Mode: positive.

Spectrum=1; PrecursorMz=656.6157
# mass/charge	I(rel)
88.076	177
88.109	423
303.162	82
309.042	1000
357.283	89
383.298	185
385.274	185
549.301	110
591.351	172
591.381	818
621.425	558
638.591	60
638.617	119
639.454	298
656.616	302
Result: Unknown. Eluted at 7.9 min.

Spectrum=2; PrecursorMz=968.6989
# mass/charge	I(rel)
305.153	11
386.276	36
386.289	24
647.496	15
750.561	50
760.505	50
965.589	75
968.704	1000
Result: Unassigned. Eluted at 7.6 min.

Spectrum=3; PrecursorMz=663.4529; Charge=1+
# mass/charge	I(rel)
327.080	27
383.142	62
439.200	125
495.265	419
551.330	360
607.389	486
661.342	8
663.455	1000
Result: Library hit: Tris(2,4-di-tert-butylphenyl)phosphate; C42H63O4P; [M+H]+; CC(C)(C)c1ccc(OP(=O)(Oc2ccc(C(C)(C)C)cc2C(C)(C)C)Oc2ccc(C(C)(C)C)cc2C(C)(C)C)c(C(C)(C)C)c1. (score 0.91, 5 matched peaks). Eluted at 7.6 min.
Fragment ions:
383.142 C22H24O4P+
495.265 C30H40O4P+
551.330 C34H48O4P+
607.389 C38H56O4P+
663.455 C42H64O4P+ (precursor)

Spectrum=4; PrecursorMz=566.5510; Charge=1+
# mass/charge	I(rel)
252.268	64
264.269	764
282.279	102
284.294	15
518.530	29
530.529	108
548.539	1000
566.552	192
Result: Level 3: Cer 18:1;O2/18:0 | C36H71NO3 | [M+H]+. Double-bond positions are not determined. Eluted at 7.3 min.
Fragment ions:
252.268 C17H34N+
264.269 C18H34N+
282.279 C18H36NO+
530.529 C36H68NO+
548.539 C36H70NO2+
566.552 C36H72NO3+ (precursor)

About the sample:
Source: Rattus norvegicus
Strain: low capacity runner (LCR)
Method: positive mode
Material: isolated skeletal muscle mitochondria (gastrocnemius)
Treatment: 10 minutes exercise
Data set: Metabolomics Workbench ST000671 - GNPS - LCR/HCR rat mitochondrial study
